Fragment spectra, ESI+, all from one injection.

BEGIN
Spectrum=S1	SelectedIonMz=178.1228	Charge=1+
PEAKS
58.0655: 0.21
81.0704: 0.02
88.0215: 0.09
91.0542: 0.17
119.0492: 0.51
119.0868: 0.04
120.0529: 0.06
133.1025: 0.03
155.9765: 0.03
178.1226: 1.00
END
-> Ion formula C11H16NO+; adduct and structure open. (p = 1.00). Observed at 4.7 min.
Ranked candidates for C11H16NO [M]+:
  23% (3-formylphenyl)methyl-trimethylazanium, C[N+](C)(C)Cc1cccc(C=O)c1
  23% (2-formylphenyl)methyl-trimethylazanium, C[N+](C)(C)Cc1ccccc1C=O
  16% trimethyl(phenacyl)azanium, C[N+](C)(C)CC(=O)c1ccccc1
  4% (4-formylphenyl)methyl-trimethylazanium, C[N+](C)(C)Cc1ccc(C=O)cc1
  34% other
Peak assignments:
  178.1226: precursor
  119.0492: C8H7O+
  91.0542: C7H7+
  58.0655: C3H8N+

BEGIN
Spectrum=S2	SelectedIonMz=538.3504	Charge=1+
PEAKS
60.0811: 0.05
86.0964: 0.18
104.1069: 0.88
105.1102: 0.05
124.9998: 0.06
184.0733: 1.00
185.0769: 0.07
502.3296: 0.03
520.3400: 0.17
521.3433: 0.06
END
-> Lipid LPC 18:1;O (C26H52NO8P, [M+H]+); chains and positions are not fixed. (p = 0.91). Observed at 4.6 min.
Peak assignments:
  520.3400: C26H51NO7P+
  184.0733: C5H15NO4P+
  124.9998: C2H6O4P+
  104.1069: C5H14NO+
  86.0964: C5H12N+
  60.0811: C3H10N+

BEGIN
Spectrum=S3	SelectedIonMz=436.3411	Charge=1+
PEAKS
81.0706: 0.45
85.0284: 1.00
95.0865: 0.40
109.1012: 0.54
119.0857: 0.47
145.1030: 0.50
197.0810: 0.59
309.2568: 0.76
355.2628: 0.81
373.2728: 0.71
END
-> Ion formula C26H46NO4+; adduct and structure open. (p = 0.93). Observed at 4.8 min.
Peak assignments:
  373.2728: C24H37O3+
  355.2628: C24H35O2+
  309.2568: C23H33+
  197.0810: C10H13O4+
  119.0857: C9H11+
  109.1012: C8H13+
  95.0865: C7H11+
  85.0284: C4H5O2+
  81.0706: C6H9+

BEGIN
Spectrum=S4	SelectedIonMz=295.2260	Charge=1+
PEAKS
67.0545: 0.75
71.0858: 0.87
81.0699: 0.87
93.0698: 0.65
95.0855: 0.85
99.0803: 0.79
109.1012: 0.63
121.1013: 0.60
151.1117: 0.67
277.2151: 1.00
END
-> Ion formula C18H31O3+; adduct and structure open. (p = 1.00). Observed at 4.7 min.
Peak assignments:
  277.2151: C18H29O2+
  151.1117: C10H15O+
  121.1013: C9H13+
  109.1012: C8H13+
  99.0803: C6H11O+
  95.0855: C7H11+
  93.0698: C7H9+
  81.0699: C6H9+
  71.0858: C5H11+
  67.0545: C5H7+

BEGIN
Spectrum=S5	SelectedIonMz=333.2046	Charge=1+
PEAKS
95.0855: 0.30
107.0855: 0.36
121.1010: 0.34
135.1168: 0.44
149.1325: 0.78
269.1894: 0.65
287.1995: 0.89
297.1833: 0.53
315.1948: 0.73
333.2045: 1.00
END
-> C20H29O4+; most likely C20H28O4 as [M+H]+. No structure assigned. (p = 0.91). Observed at 4.6 min.
Ranked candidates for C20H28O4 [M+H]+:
  27% pinusolidic acid, C=C1CCC2C(C)(C(=O)O)CCCC2(C)C1CCC1=CCOC1=O
  7% CC1CCC2C3(C)CCCC2(OC3=O)C1(C)CCC1=CC(=O)OC1
  66% other
Peak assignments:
  333.2045: precursor
  315.1948: C20H27O3+
  297.1833: C20H25O2+
  287.1995: C19H27O2+
  269.1894: C19H25O+
  149.1325: C11H17+
  135.1168: C10H15+
  121.1010: C9H13+
  107.0855: C8H11+
  95.0855: C7H11+

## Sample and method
Species: Mus musculus
Acquired on: Q Exactive
Study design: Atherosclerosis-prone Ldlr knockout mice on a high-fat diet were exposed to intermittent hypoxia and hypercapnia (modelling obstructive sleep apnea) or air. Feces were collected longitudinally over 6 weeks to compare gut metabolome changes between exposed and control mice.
Run details: time: age 15.5 weeks; genotype: Ldlr knockout; material: feces; method: RPLC positive mode Q Exactive; health: healthy; treatment: air (control); medium: high-fat diet
Project: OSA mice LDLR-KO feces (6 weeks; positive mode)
